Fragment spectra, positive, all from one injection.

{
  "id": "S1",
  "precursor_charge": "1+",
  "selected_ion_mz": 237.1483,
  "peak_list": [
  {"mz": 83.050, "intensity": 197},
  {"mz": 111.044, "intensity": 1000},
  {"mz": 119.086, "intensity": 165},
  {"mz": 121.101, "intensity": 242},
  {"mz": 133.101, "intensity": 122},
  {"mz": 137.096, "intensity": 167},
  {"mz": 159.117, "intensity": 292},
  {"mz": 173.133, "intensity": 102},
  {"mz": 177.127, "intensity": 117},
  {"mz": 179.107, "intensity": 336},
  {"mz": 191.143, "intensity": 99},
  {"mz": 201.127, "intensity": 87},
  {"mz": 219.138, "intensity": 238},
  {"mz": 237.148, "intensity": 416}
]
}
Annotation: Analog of 7-methylidene-10-oxo-4-propan-2-ylundec-5-enoic acid (C=C(C=CC(CCC(=O)O)C(C)C)CCC(C)=O); mass difference -16.0313, -CH4. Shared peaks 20, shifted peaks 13. Ion C14H21O3+, neutral C14H20O3. The link is tentative. Retention 417 s.
Annotated peaks: 237.148 precursor | 219.138 C14H19O2+ | 201.127 C14H17O+ | 179.107 C11H15O2+ | 177.127 C12H17O+ | 173.133 C13H17+ | 159.117 C12H15+ | 137.096 C9H13O+ | 133.101 C10H13+ | 121.101 C9H13+ | 119.086 C9H11+ | 111.044 C6H7O2+

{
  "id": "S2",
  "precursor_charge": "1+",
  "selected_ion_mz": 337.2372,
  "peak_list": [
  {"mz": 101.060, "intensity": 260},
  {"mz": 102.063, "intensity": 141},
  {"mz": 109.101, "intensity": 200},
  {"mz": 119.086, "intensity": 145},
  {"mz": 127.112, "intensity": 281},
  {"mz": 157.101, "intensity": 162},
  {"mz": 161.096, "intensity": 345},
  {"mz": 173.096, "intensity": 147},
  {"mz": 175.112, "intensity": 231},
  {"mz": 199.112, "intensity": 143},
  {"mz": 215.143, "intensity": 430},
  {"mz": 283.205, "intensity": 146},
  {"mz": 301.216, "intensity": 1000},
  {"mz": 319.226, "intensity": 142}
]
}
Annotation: The ion is C20H33O4+. Retention 419 s.
Annotated peaks: 301.216 C20H29O2+ | 175.112 C12H15O+ | 173.096 C12H13O+ | 161.096 C11H13O+ | 157.101 C12H13+ | 127.112 C8H15O+ | 119.086 C9H11+ | 109.101 C8H13+ | 101.060 C5H9O2+

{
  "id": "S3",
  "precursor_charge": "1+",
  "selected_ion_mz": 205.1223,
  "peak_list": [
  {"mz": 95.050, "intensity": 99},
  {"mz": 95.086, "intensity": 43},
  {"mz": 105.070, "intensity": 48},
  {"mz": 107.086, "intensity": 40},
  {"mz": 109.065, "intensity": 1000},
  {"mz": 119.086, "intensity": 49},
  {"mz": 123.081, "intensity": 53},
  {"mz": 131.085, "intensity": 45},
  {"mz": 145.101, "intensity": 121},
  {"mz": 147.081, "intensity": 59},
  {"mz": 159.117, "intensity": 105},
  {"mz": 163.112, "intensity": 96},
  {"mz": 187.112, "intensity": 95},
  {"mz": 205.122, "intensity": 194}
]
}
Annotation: The ion is C13H17O2+. Possibly formed in the source. Retention 421 s.
Annotated peaks: 205.122 precursor | 187.112 C13H15O+ | 163.112 C11H15O+ | 159.117 C12H15+ | 147.081 C10H11O+ | 145.101 C11H13+ | 131.085 C10H11+ | 123.081 C8H11O+ | 119.086 C9H11+ | 109.065 C7H9O+ | 107.086 C8H11+ | 105.070 C8H9+ | 95.086 C7H11+ | 95.050 C6H7O+

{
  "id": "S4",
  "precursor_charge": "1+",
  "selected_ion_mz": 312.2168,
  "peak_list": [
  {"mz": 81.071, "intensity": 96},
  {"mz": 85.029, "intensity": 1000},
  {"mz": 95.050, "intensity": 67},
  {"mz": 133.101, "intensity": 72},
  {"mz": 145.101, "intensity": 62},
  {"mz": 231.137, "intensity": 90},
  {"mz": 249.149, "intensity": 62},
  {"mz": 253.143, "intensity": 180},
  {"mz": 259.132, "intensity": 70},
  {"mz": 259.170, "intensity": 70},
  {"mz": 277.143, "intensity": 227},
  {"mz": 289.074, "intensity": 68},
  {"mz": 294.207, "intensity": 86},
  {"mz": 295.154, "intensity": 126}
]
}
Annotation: Level 3: CAR 10:2 | C17H29NO4 | [M+H]+. The chain is known only by its carbons and double bonds. Retention 422 s.
Annotated peaks: 294.207 C17H28NO3+ | 259.170 C17H23O2+ | 253.143 C14H21O4+ | 249.149 C15H21O3+ | 145.101 C11H13+ | 133.101 C10H13+ | 95.050 C6H7O+ | 85.029 C4H5O2+ | 81.071 C6H9+

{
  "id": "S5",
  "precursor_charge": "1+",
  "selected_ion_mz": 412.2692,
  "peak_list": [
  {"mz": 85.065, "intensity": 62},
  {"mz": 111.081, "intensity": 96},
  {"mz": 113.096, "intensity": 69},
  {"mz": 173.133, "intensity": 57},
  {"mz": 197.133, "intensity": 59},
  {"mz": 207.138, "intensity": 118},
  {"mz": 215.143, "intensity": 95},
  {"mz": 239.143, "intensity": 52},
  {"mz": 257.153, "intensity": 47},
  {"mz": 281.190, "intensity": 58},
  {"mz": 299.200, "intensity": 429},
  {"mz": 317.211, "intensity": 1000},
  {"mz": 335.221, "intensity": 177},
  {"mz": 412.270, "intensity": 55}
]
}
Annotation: Ion C22H38NO6+, likely [M+NH4]+ of C22H34O6; structure open. Retention 423 s.
Annotated peaks: 412.270 precursor | 335.221 C20H31O4+ | 317.211 C20H29O3+ | 299.200 C20H27O2+ | 281.190 C20H25O+ | 215.143 C15H19O+ | 207.138 C13H19O2+ | 197.133 C15H17+ | 173.133 C13H17+ | 113.096 C7H13O+ | 111.081 C7H11O+ | 85.065 C5H9O+

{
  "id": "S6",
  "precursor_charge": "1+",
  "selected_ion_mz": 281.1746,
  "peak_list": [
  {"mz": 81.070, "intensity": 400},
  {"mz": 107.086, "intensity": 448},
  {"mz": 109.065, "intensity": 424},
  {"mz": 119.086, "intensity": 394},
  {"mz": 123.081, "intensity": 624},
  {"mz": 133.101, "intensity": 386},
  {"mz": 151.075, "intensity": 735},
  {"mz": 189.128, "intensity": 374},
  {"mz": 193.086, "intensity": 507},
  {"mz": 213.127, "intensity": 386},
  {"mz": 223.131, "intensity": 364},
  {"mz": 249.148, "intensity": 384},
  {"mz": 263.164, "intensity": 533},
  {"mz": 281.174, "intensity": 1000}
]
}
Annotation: The ion is C16H25O4+. Retention 423 s.
Annotated peaks: 281.174 precursor | 263.164 C16H23O3+ | 249.148 C15H21O3+ | 213.127 C15H17O+ | 193.086 C11H13O3+ | 189.128 C13H17O+ | 151.075 C9H11O2+ | 133.101 C10H13+ | 123.081 C8H11O+ | 119.086 C9H11+ | 109.065 C7H9O+ | 107.086 C8H11+ | 81.070 C6H9+

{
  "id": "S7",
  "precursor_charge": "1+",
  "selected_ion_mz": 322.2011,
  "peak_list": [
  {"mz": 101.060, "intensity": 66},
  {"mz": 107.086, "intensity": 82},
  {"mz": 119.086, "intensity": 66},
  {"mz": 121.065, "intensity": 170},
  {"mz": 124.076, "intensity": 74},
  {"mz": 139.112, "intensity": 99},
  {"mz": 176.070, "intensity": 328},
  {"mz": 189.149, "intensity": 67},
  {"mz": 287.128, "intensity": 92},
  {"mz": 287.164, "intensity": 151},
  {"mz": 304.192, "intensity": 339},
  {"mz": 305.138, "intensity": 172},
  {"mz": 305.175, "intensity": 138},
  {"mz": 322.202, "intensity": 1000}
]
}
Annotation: The ion is C18H28NO4+. Retention 425 s.
Annotated peaks: 322.202 precursor | 305.175 C18H25O4+ | 304.192 C18H26NO3+ | 287.164 C18H23O3+ | 189.149 C10H21O3+ | 176.070 C10H10NO2+ | 139.112 C9H15O+ | 124.076 C7H10NO+ | 121.065 C8H9O+ | 119.086 C9H11+ | 107.086 C8H11+ | 101.060 C5H9O2+

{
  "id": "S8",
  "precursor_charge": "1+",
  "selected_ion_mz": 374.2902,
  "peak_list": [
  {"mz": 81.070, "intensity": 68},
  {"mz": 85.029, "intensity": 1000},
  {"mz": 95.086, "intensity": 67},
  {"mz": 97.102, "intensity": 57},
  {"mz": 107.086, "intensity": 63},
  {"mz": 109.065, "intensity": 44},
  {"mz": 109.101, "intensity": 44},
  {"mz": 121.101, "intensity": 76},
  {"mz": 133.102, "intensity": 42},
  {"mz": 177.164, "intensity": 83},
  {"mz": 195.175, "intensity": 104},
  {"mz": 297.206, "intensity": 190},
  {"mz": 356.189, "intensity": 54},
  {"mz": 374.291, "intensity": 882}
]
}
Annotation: [M+H]+ of CAR 13:0;O, C20H39NO5 (rule-based lipid annotation). Only the carbons, unsaturation and extra oxygens of the chain are known. Retention 428 s.
Annotated peaks: 374.291 precursor | 297.206 C17H29O4+ | 195.175 C13H23O+ | 177.164 C13H21+ | 133.102 C10H13+ | 121.101 C9H13+ | 109.101 C8H13+ | 109.065 C7H9O+ | 107.086 C8H11+ | 97.102 C7H13+ | 95.086 C7H11+ | 85.029 C4H5O2+ | 81.070 C6H9+

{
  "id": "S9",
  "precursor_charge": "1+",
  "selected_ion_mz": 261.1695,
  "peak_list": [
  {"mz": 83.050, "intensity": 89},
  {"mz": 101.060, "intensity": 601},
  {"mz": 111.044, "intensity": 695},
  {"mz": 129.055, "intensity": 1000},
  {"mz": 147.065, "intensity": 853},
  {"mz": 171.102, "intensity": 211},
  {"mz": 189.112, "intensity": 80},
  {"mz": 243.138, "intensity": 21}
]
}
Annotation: Ion C13H25O5+, likely [M+H]+ of C13H24O5; structure open. Retention 446 s.
Annotated peaks: 189.112 C9H17O4+ | 171.102 C9H15O3+ | 147.065 C6H11O4+ | 129.055 C6H9O3+ | 111.044 C6H7O2+ | 101.060 C5H9O2+ | 83.050 C5H7O+

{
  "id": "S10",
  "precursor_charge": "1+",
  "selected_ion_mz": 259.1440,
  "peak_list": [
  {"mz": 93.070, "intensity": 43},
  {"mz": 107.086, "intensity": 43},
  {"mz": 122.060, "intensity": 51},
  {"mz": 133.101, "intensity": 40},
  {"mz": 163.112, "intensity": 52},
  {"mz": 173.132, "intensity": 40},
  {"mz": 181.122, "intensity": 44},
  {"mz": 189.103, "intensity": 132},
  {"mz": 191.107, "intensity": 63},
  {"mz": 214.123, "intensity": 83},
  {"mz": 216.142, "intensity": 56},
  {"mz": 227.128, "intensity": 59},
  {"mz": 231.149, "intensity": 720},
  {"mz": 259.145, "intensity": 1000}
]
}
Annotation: The ion is C15H19N2O2+. Retention 448 s.
Annotated peaks: 259.145 precursor | 231.149 C14H19N2O+ | 214.123 C14H16NO+ | 191.107 C12H15O2+ | 189.103 C11H13N2O+ | 181.122 C11H17O2+ | 173.132 C13H17+ | 163.112 C11H15O+ | 133.101 C10H13+ | 122.060 C7H8NO+ | 107.086 C8H11+ | 93.070 C7H9+

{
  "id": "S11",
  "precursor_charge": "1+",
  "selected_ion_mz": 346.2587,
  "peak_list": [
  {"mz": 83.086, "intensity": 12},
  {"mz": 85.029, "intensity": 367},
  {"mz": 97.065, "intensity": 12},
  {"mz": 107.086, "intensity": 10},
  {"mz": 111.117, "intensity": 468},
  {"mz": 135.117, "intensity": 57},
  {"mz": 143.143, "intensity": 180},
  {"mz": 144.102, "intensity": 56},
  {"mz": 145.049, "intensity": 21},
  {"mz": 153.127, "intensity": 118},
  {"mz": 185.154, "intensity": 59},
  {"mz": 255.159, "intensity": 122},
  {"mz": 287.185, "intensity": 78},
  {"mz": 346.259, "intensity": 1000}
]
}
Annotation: Level 3: CAR 11:0;O | C18H35NO5 | [M+H]+. Retention 449 s.
Annotated peaks: 346.259 precursor | 287.185 C15H27O5+ | 185.154 C11H21O2+ | 153.127 C10H17O+ | 145.049 C6H9O4+ | 144.102 C7H14NO2+ | 143.143 C9H19O+ | 135.117 C10H15+ | 111.117 C8H15+ | 85.029 C4H5O2+

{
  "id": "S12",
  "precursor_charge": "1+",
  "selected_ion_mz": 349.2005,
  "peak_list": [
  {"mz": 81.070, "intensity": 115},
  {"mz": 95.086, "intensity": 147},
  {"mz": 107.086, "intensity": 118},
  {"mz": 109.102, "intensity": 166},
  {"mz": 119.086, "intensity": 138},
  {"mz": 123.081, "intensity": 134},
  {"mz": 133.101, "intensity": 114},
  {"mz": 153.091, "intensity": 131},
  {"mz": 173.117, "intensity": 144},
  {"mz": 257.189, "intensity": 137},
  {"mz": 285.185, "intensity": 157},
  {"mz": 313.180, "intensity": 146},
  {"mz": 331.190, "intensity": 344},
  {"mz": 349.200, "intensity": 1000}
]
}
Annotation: Ion C20H29O5+, likely [M+H]+ of C20H28O5; structure open. Retention 454 s.
Annotated peaks: 349.200 precursor | 331.190 C20H27O4+ | 313.180 C20H25O3+ | 285.185 C19H25O2+ | 173.117 C9H17O3+ | 153.091 C9H13O2+ | 133.101 C10H13+ | 123.081 C8H11O+ | 119.086 C9H11+ | 109.102 C8H13+ | 107.086 C8H11+ | 95.086 C7H11+ | 81.070 C6H9+

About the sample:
Source given for the study: environmental samples
Mass spectrometer: Q Exactive
Study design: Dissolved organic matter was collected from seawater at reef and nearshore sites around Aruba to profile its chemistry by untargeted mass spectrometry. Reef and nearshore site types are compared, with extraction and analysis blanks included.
Depth (m): 10
Method: C18 reverse phase, Q Exactive
Setting: nearshore
Extract: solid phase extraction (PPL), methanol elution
Material: seawater dissolved organic matter
Data set: DOM samples from Aruba 2019
Accession: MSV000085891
